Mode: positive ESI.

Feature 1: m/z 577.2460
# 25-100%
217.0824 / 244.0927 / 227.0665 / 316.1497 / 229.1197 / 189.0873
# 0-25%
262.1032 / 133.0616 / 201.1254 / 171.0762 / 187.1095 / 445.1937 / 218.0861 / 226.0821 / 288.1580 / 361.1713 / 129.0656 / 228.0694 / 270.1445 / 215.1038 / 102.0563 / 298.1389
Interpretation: Ion C22H37N6O12+, likely [M+H]+ of C22H36N6O12; structure open. Class: Carboxylic acids and derivatives. (p = 0.97). Observed at 0.9 min.
Peaks: 445.1937 C18H29N4O9+; 270.1445 C12H20N3O4+; 262.1032 C9H16N3O6+; 244.0927 C9H14N3O5+; 227.0665 C9H11N2O5+; 226.0821 C9H12N3O4+; 201.1254 C12H15N3+•; 189.0873 C7H13N2O4+; 171.0762 C7H11N2O3+; 133.0616 C4H9N2O3+; 129.0656 C5H9N2O2+
Structure candidates for C22H36N6O12 [M+H]+, most likely first: CC(C)C(NC(=O)C(CC(=O)O)NC(=O)C(N)C(C)O)C(=O)NC(CCC(=O)O)C(=O)NC(CC(N)=O)C(=O)O (in silico) (13%); none of these (87%)

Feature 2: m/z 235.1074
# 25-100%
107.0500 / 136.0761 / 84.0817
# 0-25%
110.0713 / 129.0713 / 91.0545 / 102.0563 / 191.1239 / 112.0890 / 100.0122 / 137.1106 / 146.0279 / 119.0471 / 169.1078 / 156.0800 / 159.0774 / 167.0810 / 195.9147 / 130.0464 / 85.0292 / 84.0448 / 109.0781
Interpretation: The ion is C12H15N2O3+. (p = 0.96). Observed at 1.6 min.
Peaks: 167.0810 C8H11N2O2+; 159.0774 C6H11N2O3+; 136.0761 C8H10NO+; 107.0500 C7H7O+; 91.0545 C7H7+; 85.0292 C4H5O2+; 84.0817 C5H10N+; 84.0448 C4H6NO+
Structure candidates for C12H14N2O3 [M+H]+, most likely first: cyclo(L-Tyr-Ala), CC1NC(=O)C(Cc2ccc(O)cc2)NC1=O (32%); none of these (68%)

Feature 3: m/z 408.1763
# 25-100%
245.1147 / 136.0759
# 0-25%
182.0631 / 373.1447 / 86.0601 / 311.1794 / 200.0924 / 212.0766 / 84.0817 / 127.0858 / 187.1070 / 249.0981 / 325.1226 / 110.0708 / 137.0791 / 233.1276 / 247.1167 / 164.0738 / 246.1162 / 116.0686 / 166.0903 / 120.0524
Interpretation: Ion C19H26N3O7+, likely [M+H]+ of C19H25N3O7; structure open. (p = 0.90). Observed at 1.9 min.
Peaks: 249.0981 C10H17O7+; 245.1147 C10H17N2O5+; 233.1276 C13H17N2O2+; 212.0766 C6H14NO7+; 200.0924 C9H14NO4+; 187.1070 C8H15N2O3+; 136.0759 C8H10NO+; 110.0708 C5H8N3+; 86.0601 C4H8NO+; 84.0817 C5H10N+
Structure candidates for C19H25N3O7 [M+H]+, most likely first: Tyr-Pro-Glu, NC(Cc1ccc(O)cc1)C(=O)N1CCCC1C(=O)NC(CCC(=O)O)C(=O)O (22%); Tyr-Glu-Pro, NC(Cc1ccc(O)cc1)C(=O)NC(CCC(=O)O)C(=O)N1CCCC1C(=O)O (5%); none of these (73%)

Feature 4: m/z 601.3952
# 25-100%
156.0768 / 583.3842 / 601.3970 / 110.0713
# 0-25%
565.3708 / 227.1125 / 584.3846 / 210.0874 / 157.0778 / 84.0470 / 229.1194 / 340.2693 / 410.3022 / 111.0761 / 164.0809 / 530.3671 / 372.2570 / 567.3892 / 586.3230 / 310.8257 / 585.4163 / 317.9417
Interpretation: Ion C33H53N4O6+, likely [M+H]+ of C33H52N4O6; structure open. Class: Steroids and steroid derivatives. (p = 0.90). Observed at 3.9 min.
Peaks: 601.3970 C33H53N4O6+ (precursor); 583.3842 C33H51N4O5+; 410.3022 C22H40N3O4+; 229.1194 C10H17N2O4+; 210.0874 C9H12N3O3+; 156.0768 C6H10N3O2+; 110.0713 C5H8N3+

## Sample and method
Organism or sample type: Bifidobacterium adolescentis
Instrument: maXis
Medium: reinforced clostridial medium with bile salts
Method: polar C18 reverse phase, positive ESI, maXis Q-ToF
Material: bacterial culture
Strain: Bifidobacterium adolescentis L2_32
Time: 72 h anaerobic incubation
Extract: methanol
Data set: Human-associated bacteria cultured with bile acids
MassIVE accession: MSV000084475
